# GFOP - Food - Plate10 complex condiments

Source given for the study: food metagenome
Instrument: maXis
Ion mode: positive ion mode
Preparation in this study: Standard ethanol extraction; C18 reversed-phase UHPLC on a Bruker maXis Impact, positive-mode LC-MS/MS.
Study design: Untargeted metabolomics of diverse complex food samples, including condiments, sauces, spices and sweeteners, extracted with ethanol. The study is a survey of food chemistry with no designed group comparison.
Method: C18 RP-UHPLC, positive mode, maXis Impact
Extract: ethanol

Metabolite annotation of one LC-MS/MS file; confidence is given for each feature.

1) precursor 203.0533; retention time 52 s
68.9975|17 = C3HO2+
111.0065|100 = C5H3O3+ loss of C3H8O3
112.0105|4
129.0168|6 = C5H5O4+ loss of C3H6O2
139.0011|74
140.0044|4
157.0119|3
C8H11O6+; most likely C8H10O6 as [M+H]+. No structure assigned. Confidence 0.90.
Possible structures for C8H10O6 [M+H]+ (probability): Ethyl aconitate, CCOC(=O)C=C(CC(=O)O)C(=O)O 0.30; 3-ethoxycarbonylpent-2-enedioic acid, CCOC(=O)C(=CC(=O)O)CC(=O)O 0.22; 2-(3-ethoxy-3-oxopropylidene)propanedioic acid, CCOC(=O)CC=C(C(=O)O)C(=O)O 0.05; not listed 0.43

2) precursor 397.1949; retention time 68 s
119.0479|5 = C8H7O+
147.0428|100 = C9H7O2+
148.0464|10
167.1168|3
198.1106|4
218.1161|6 = C13H16NO2+
240.0813|4
243.0465|4
313.1531|15 = C18H21N2O3+ loss of CH8O4
314.1577|3
C19H29N2O7+; most likely C19H28N2O7 as [M+H]+. No structure assigned. Confidence 0.96.
Possible structures for C19H28N2O7 [M+H]+ (probability): O=C(C=Cc1ccc(O)cc1)NCCCCNCC(=O)C(O)C(O)C(O)CO (in silico) 0.22; not listed 0.78

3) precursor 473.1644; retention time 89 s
269.1270|68 = C16H17N2O2+
270.1129|34 = C19H14N2+•
298.1047|21
315.1313|84 = C17H19N2O4+
382.1362|24 = C20H20N3O5+ loss of C2H5NO3
383.1228|100 = C20H19N2O6+ loss of C2H6N2O2
384.1249|29
411.1118|19
428.1440|88 = C21H22N3O7+ loss of CH3NO
429.1439|22
C22H25N4O8+; most likely C22H24N4O8 as [M+H]+. No structure assigned. Likely class: Carboxylic acids and derivatives. Confidence 0.94.
Possible structures for C22H24N4O8 [M+H]+ (probability): NC(=O)C(O)C1NC(=O)C(N)Cc2ccc(O)c(c2)Oc2cccc(c2)CC(C(=O)O)NC1=O 0.30; NC(=O)C(O)C1N=C(O)C(N)Cc2ccc(O)c(c2)Oc2ccc(cc2)CC(C(=O)O)N=C1O 0.12; not listed 0.58

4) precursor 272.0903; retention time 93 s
114.0910|9
116.0487|2 = C8H6N+
134.0595|6 = C8H8NO+
135.0438|6
137.0585|3 = C8H9O2+
162.0542|16 = C9H8NO2+
229.0727|2 = C13H11NO3+•
257.0667|10 = C14H11NO4+•
270.1097|8
272.0907|100 = C15H14NO4+ precursor
C15H14NO4+; most likely C15H13NO4 as [M+H]+. No structure assigned. Confidence 0.93.

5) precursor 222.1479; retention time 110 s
103.0533|18 = C8H7+
115.0534|7 = C9H7+
117.0687|14 = C9H9+
131.0488|62
137.0592|20 = C8H9O2+ loss of C5H11N
145.0626|28
149.0589|100 = C9H9O2+ loss of C4H11N
162.0671|8
163.0749|24 = C10H11O2+ loss of C3H9N
205.1206|23 = C13H17O2+ loss of NH3
Composition C13H20NO2+; not identified further. Confidence 1.00.

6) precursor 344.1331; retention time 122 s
85.0290|5 = C4H5O2+
147.0429|100 = C9H7O2+
148.0470|8
165.0553|15
243.1036|10
265.0856|12
271.0920|9
282.0854|5
297.1089|7
342.1682|56
Composition C15H22NO8+; not identified further. Confidence 0.99.
Possible structures for C15H18O8 [M+NH4]+ (probability): Coumaroyl Hexoside, O=C(C=Cc1ccc(O)cc1)OC1OC(CO)C(O)C(O)C1O 0.14; not listed 0.86

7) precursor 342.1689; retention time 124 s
119.0478|9 = C8H7O+
147.0435|71 = C9H7O2+
165.0538|12 = C9H9O3+
237.0898|11 = C16H13O2+
243.0988|20
265.0847|30 = C17H13O3+ loss of C3H11NO
271.0936|19
282.0865|15 = C17H14O4+•
297.1117|11 = C18H17O4+ loss of C2H7N
342.1688|100 = C20H24NO4+ precursor
Composition C20H24NO4+; not identified further. Confidence 1.00.
Possible structures (probability): COC1=CC23CC[N+](C)(C)C(Cc4ccc(OC)c(O)c42)C3=CC1=O as [M]+ 0.38; Magnoflorine, COc1cc2c3c(c1[O-])-c1c(ccc(OC)c1O)CC3[N+](C)(C)CC2 as [M]+ 0.04; not listed 0.58

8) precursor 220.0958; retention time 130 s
91.0544|6 = C7H7+
119.0499|8
129.0686|6 = C10H9+ loss of C2H5NO3
135.0428|21
137.0591|31 = C8H9O2+ loss of C4H5NO
145.0622|4
161.0596|7 = C10H9O2+ loss of C2H5NO
175.0744|5 = C11H11O2+ loss of CH3NO
218.0802|18
220.0955|100 = C12H14NO3+ precursor
Composition C12H14NO3+; not identified further. Confidence 0.99.

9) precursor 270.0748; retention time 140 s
160.0383|11 = C9H6NO2+
178.0489|5 = C9H8NO3+ loss of C6H4O
196.0746|2 = C13H10NO+ loss of C2H2O3
199.0618|5 = C12H9NO2+•
214.0864|8 = C13H12NO2+ loss of C2O2
223.0612|2 = C14H9NO2+•
224.0685|5 = C14H10NO2+ loss of CH2O2
225.0747|1
242.0806|7 = C14H12NO3+ loss of CO
270.0746|100 = C15H12NO4+ precursor
Best ion formula, uncertain: C15H12NO4+. Confidence 0.73.

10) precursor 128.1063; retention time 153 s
72.0442|2 = C3H6NO+ loss of C4H8
84.0795|3 = C5H10N+ loss of C2H4O
86.0962|49 = C5H12N+ loss of C2H2O
87.0991|3
128.1063|100 = C7H14NO+ precursor
C7H14NO+; most likely C7H13NO as [M+H]+. No structure assigned. Confidence 0.96.
Possible structures for C7H13NO [M+H]+ (probability): 1-acetylpiperidine, CC(=O)N1CCCCC1 0.11; not listed 0.89

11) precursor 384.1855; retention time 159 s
85.0270|17
97.0281|5 = C5H5O2+
99.0426|13
103.0386|41 = C4H7O3+
109.0281|7 = C6H5O2+
127.0385|100 = C6H7O3+
128.0416|8
145.0491|54 = C6H9O4+
163.0586|10 = C6H11O5+
187.0596|4 = C8H11O5+
C15H30NO10+; most likely C15H26O10 as [M+NH4]+. No structure assigned. Confidence 0.98.
Possible structures for C15H26O10 [M+NH4]+ (probability): CC(C)OC1OC(COC(=O)CC(C)(O)CC(=O)O)C(O)C(O)C1O 0.22; CC(C)OC1OC(CO)C(OC(=O)CC(C)(O)CC(=O)O)C(O)C1O 0.13; not listed 0.65

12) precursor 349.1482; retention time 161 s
69.0349|8
81.0342|7
85.0287|27 = C4H5O2+
99.0435|44 = C5H7O2+
103.0387|51 = C4H7O3+
109.0278|23 = C6H5O2+
127.0384|100 = C6H7O3+
128.0434|6
187.0590|5 = C8H11O5+
211.0831|6
Composition C15H25O9+; not identified further. Confidence 1.00.
Possible structures for C15H26O10 [M+H-H2O]+ (probability): CC(C)OC1OC(COC(=O)CC(C)(O)CC(=O)O)C(O)C(O)C1O 0.30; CC(C)OC1OC(CO)C(OC(=O)CC(C)(O)CC(=O)O)C(O)C1O 0.07; not listed 0.63

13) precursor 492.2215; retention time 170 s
137.0596|10 = C8H9O2+
175.0742|10 = C11H11O2+
192.1014|100 = C11H14NO2+
193.1051|11
299.1252|12 = C18H19O4+
317.0846|16 = C13H17O9+
330.1678|46 = C19H24NO4+
331.1739|13
401.1037|13
492.2224|45 = C25H34NO9+ precursor
C25H34NO9+; most likely C25H33NO9 as [M+H]+. No structure assigned. Confidence 0.93.

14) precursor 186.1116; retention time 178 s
84.0430|4
86.0970|6 = C5H12N+
100.0405|9
112.0743|28 = C6H10NO+ loss of C3H6O2
112.1092|9
140.1060|74 = C8H14NO+ loss of CH2O2
168.1010|100 = C9H14NO2+ loss of H2O
169.1062|5
C9H16NO3+; most likely C9H15NO3 as [M+H]+. No structure assigned. Confidence 0.99.
Possible structures for C9H15NO3 [M+H]+ (probability): 4-oxo-4-piperidin-1-ylbutanoic acid, O=C(O)CCC(=O)N1CCCCC1 0.35; not listed 0.65

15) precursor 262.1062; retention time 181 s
142.0645|6 = C10H8N+
156.0427|3
170.0599|3
174.0537|13 = C10H8NO2+ loss of C4H8O2
178.0487|3
188.0697|39 = C11H10NO2+ loss of C3H6O2
189.0722|3
216.0641|100 = C12H10NO3+ loss of C2H6O
217.0670|13
262.1049|7 = C14H16NO4+ precursor
Composition C14H16NO4+; not identified further. Confidence 0.99.

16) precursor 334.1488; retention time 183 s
97.0277|31 = C5H5O2+
109.0282|56 = C6H5O2+
121.0278|34 = C7H5O2+
127.0379|100 = C6H7O3+
149.0572|21
155.0688|60 = C8H11O3+
170.1187|24
177.0519|22
225.0746|78 = C11H13O5+
271.0792|38 = C12H15O7+ loss of C2H9NO
C14H24NO8+; most likely C14H20O8 as [M+NH4]+. No structure assigned. Confidence 0.91.

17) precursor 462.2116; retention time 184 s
107.0498|9
143.0487|4
181.0489|12 = C9H9O4+
192.1047|4
237.0869|4
269.1169|16 = C17H17O3+
270.1166|3
300.1581|100 = C18H22NO3+
301.1611|20
462.2117|24 = C24H32NO8+ precursor
C24H32NO8+; most likely C24H31NO8 as [M+H]+. No structure assigned. Confidence 0.94.

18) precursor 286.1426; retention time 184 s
107.0488|100 = C7H7O+ hydroxybenzyl
137.0594|13 = C8H9O2+
143.0488|28 = C10H7O+
145.0635|13 = C10H9O+
175.0744|29 = C11H11O2+
194.0720|11 = C14H10O+•
209.0957|31 = C15H13O+ loss of C2H7NO2
237.0904|33 = C16H13O2+ loss of CH7NO
254.0936|14 = C16H14O3+•
269.1159|38 = C17H17O3+ loss of NH3
Neutral formula C17H19NO3 ([M+H]+); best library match Coclaurine, SMILES C1(Cc2ccc(O)cc2)NCCc2cc(OC)c(O)cc21.

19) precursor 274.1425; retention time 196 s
144.0802|31 = C10H10N+
172.0745|62 = C11H10NO+
178.0501|11
202.0854|100 = C12H12NO2+ loss of C4H8O
203.0894|11
224.1063|14 = C15H14NO+ loss of CH6O2
226.0856|20 = C14H12NO2+ loss of C2H8O
256.1317|46 = C16H18NO2+ loss of H2O
257.1337|8
274.1427|17 = C16H20NO3+ precursor
C16H20NO3+; most likely C16H19NO3 as [M+H]+. No structure assigned. Confidence 0.91.
Possible structures (probability): COc1c(CC2OC2(C)C)c(=O)n(C)c2ccccc12 as [M+H]+ 0.14; Edulinine, COc1c(CC(O)C(C)(C)O)c(=O)n(C)c2ccccc12 as [M+H-H2O]+ 0.11; Orijanone, COc1c(CC(=O)C(C)C)c(=O)n(C)c2ccccc12 as [M+H]+ 0.11; COc1c2c(nc3c(C)cccc13)OC(C(C)(C)O)C2 as [M+H]+ (in silico) 0.06; not listed 0.58

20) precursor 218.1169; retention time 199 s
147.0670|5
175.0620|100 = C10H9NO2+•
176.0679|15
218.1165|51 = C13H16NO2+ precursor
Composition C13H16NO2+; not identified further. Confidence 0.96.
Possible structures for C13H17NO3 [M+H-H2O]+ (probability): 3-(4-hydroxy-3-methoxyphenyl)-N-propylprop-2-enamide, CCCNC(=O)C=Cc1ccc(O)c(OC)c1 0.22; not listed 0.78

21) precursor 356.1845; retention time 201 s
226.0975|9 = C15H14O2+•
257.1160|12 = C16H17O3+ loss of C5H9NO
265.0845|6
279.1001|8 = C18H15O3+ loss of C3H11NO
280.1082|23 = C18H16O3+•
284.1030|8 = C17H16O4+•
285.1106|20 = C17H17O4+ loss of C4H9N
296.1029|16 = C18H16O4+•
311.1266|15 = C19H19O4+ loss of C2H7N
356.1843|100 = C21H26NO4+ precursor
Composition C21H26NO4+; not identified further. Confidence 1.00.

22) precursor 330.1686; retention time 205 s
137.0587|51 = C8H9O2+ (*Cc1ccc(OC)c(O)c1)
143.0484|22 = C10H7O+
151.0739|9 = C9H11O2+
175.0746|23 = C11H11O2+
177.0778|9
192.1007|100 = C11H14NO2+ (*C1c2cc(O)c(OC)cc2CCN1C)
193.1043|11
267.1009|8 = C17H15O3+ loss of C2H9NO
299.1256|10 = C18H19O4+ loss of CH5N
330.1674|17 = C19H24NO4+ precursor
Reticuline, C19H23NO4, [M+H]+, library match (level 2). SMILES COc1ccc(CC2c3cc(O)c(OC)cc3CCN2C)cc1O

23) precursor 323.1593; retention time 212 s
84.0448|35 = C4H6NO+
120.0802|100 = C8H10N+
121.0844|10
131.0477|12 = C9H7O+
149.0584|10 = C9H9O2+
158.0816|14
166.0858|21 = C9H12NO2+
186.0902|24 = C12H12NO+
260.1275|15 = C15H18NO3+ loss of CH5NO2
306.1320|9 = C16H20NO5+ loss of NH3
C16H23N2O5+; most likely C16H22N2O5 as [M+H]+. No structure assigned. Confidence 0.90.
Possible structures for C16H22N2O5 [M+H]+ (probability): CCOC(=O)C(Cc1ccccc1)NC(=O)CCC(N)C(=O)O (in silico) 0.11; CC(C)(C)OC(=O)NC(Cc1ccccc1)C(=O)NCC(=O)O 0.04; not listed 0.85

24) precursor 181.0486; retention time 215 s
82.0411|18
95.0118|14 = C5H3O2+ loss of C4H6O2
105.0436|9
108.0199|78 = C6H4O2+•
110.0355|31 = C6H6O2+•
123.0067|100
137.0221|27 = C7H5O3+ loss of C2H4O
138.0306|47 = C7H6O3+•
153.0537|19 = C8H9O3+ loss of CO
181.0482|31 = C9H9O4+ precursor
Composition C9H9O4+; not identified further. Confidence 1.00.

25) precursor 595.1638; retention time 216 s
271.0771|13
299.0536|10 = C16H11O6+
329.0644|56 = C17H13O7+
330.0672|9
413.0855|29 = C21H17O9+
431.0963|43 = C21H19O10+
432.1001|10
449.1062|100 = C21H21O11+
450.1098|25
595.1632|13 = C27H31O15+ precursor
Composition C27H31O15+; not identified further. Likely class: Flavonoids. Confidence 1.00.

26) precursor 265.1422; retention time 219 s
133.0475|23
143.0852|100 = C11H11+
144.0900|17
157.0490|49 = C7H9O4+
159.0789|18 = C11H11O+
161.0956|22 = C11H13O+
168.0921|14 = C13H12+•
183.1165|27 = C14H15+ loss of CH6O4
189.0902|63 = C12H13O2+ loss of C3H8O2
201.1258|32 = C14H17O+ loss of CH2O2 + H2O
Composition C15H21O4+; not identified further. Confidence 1.00.

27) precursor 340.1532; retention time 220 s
235.0735|7 = C16H11O2+
263.0692|100 = C17H11O3+ loss of C3H11NO
264.0731|17
265.0858|14 = C17H13O3+ loss of C3H9NO
293.1038|9
295.0949|18 = C18H15O4+ loss of C2H7N
308.1266|33 = C19H18NO3+ loss of CH4O
309.1312|8
325.1294|28 = C19H19NO4+•
340.1530|9 = C20H22NO4+ precursor
Composition C20H22NO4+; not identified further. Confidence 1.00.

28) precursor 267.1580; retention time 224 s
105.0697|41 = C8H9+
133.1009|37 = C10H13+
143.0842|62 = C11H11+
145.1001|100 = C11H13+
157.1008|38 = C12H13+
159.1158|42 = C12H15+
185.1313|70 = C14H17+ loss of CH6O4
189.1261|35 = C13H17O+ loss of C2H6O3
213.1268|67 = C15H17O+ loss of 3 H2O
231.1369|85 = C15H19O2+ loss of 2 H2O
Tentative: 5,8-Dihydroxy-3,5,8-trimethyl-4a,5,6,7,7a,8,9,9a-octahydroazuleno[6,5-b]furan-2(4H)-one (C15H22O4, [M+H]+), CC1=C2CC3C(CCC3(C)O)C(C)(O)CC2OC1=O, or a close isomer. Alternative with the same formula: Isolactarorufin (CC1(C)CC2C(C1)C(C)(O)C13CC1(COC3=O)C2O).

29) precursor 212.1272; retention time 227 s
84.0806|15 = C5H10N+
86.0976|14
112.0752|100 = C6H10NO+
124.1112|74 = C8H14N+ loss of C3H4O3
138.1274|24 = C9H16N+ loss of C2H2O3
152.1068|69 = C9H14NO+ loss of C2H4O2
166.1212|60 = C10H16NO+ loss of CH2O2
168.1368|21 = C10H18NO+ loss of CO2
194.1161|45 = C11H16NO2+ loss of H2O
212.1280|25 = C11H18NO3+ precursor
C11H18NO3+; most likely C11H17NO3 as [M+H]+. No structure assigned. Confidence 0.89.
Possible structures for C11H17NO3 [M+H]+ (probability): O=C(O)CC=CCC(=O)N1CCCCC1 (in silico) 0.20; not listed 0.80

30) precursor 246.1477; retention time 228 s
103.0537|39 = C8H7+
104.0568|4
122.0960|6 = C8H12N+
131.0486|100 = C9H7O+
132.0508|7
135.0428|8
161.0584|18 = C10H9O2+ loss of C5H11N
244.1324|28
Composition C15H20NO2+; not identified further. Confidence 0.99.

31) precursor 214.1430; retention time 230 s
69.0699|2
86.0967|4 = C5H12N+
112.0752|24 = C6H10NO+
154.1219|11 = C9H16NO+ loss of C2H4O2
168.1374|100 = C10H18NO+ loss of CH2O2
169.1409|10
196.1330|15 = C11H18NO2+ loss of H2O
C11H20NO3+; most likely C11H19NO3 as [M+H]+. No structure assigned. Confidence 0.98.
Possible structures for C11H19NO3 [M+H]+ (probability): 6-oxo-6-piperidin-1-ylhexanoic acid, O=C(O)CCCCC(=O)N1CCCCC1 (in silico) 0.10; not listed 0.90

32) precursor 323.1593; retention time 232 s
84.0435|6 = C4H6NO+
86.0962|7 = C5H12N+
120.0802|100 = C8H10N+
121.0806|12
131.0504|5
186.0924|12
194.1160|12 = C11H16NO2+
294.0688|6
306.2065|7
309.0968|15
C16H23N2O5+; most likely C16H22N2O5 as [M+H]+. No structure assigned. Likely class: Carboxylic acids and derivatives. Confidence 0.93.
Possible structures for C16H22N2O5 [M+H]+ (probability): CCOC(=O)C(Cc1ccccc1)NC(=O)CCC(N)C(=O)O (in silico) 0.11; CC(C)(C)OC(=O)NC(Cc1ccccc1)C(=O)NCC(=O)O 0.06; not listed 0.83

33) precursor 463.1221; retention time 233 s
313.0698|64 = C17H13O6+
314.0741|17
343.0806|100 = C18H15O7+
344.0845|21
353.1008|12 = C20H17O6+
367.0797|24 = C20H15O7+ loss of C2H8O4
379.0793|12 = C21H15O7+ loss of CH8O4
409.0912|16 = C22H17O8+ loss of 3 H2O
427.1013|24 = C22H19O9+ loss of 2 H2O
445.1112|14 = C22H21O10+ loss of H2O
Composition C22H23O11+; not identified further. Confidence 1.00.

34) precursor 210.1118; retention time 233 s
86.0963|6 = C5H12N+
97.0282|47 = C5H5O2+
112.0751|7 = C6H10NO+ loss of C5H6O2
125.0224|16 = C6H5O3+ loss of C5H11N
136.1113|10 = C9H14N+ loss of C2H2O3
164.1064|100 = C10H14NO+ loss of CH2O2
165.1096|9
192.1014|7 = C11H14NO2+ loss of H2O
208.1885|10
210.1111|43 = C11H16NO3+ precursor
Composition C11H16NO3+; not identified further. Confidence 1.00.

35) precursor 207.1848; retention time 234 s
85.0289|4
97.0280|22
122.0951|9 = C8H12N+ loss of C5H11N
124.1113|48 = C8H14N+ loss of C5H9N
125.0228|7
136.1111|5 = C9H14N+ loss of C4H9N
138.1268|38 = C9H16N+ loss of C4H7N
139.1306|3
164.1060|45
207.1845|100 = C13H23N2+ precursor
Composition C13H23N2+; not identified further. Confidence 0.96.

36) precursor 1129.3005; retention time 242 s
271.0591|100 = C15H11O5+
272.0627|15
433.1127|6 = C21H21O10+
565.1542|26
566.1573|7
Composition C52H57O28+; not identified further. Confidence 0.99.
Possible structures for C26H28O14 [2M+H]+ (probability): Apiin, O=c1cc(-c2ccc(O)cc2)oc2cc(OC3OC(CO)C(O)C(O)C3OC3OCC(O)(CO)C3O)cc(O)c12 0.17; not listed 0.83

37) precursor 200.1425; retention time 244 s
143.0723|30 = C10H9N+•
144.0753|3
157.0879|13 = C11H11N+•
158.0922|2
170.0956|100 = C12H12N+ loss of C2H6
171.1023|49
172.1073|6
174.0913|2
184.1117|2
200.1422|89 = C14H18N+ precursor
C14H18N+; most likely C14H17N as [M+H]+. No structure assigned. Confidence 0.98.

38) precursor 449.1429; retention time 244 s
135.0421|21
153.0186|26
177.0535|48 = C10H9O3+
195.0270|100 = C9H7O5+
219.0283|36 = C11H7O5+
225.1579|89
245.0428|65 = C13H9O5+
261.1563|20
263.0536|62 = C13H11O6+
303.0828|72
C22H25O10+; most likely C22H24O10 as [M+H]+. No structure assigned. Confidence 0.94.
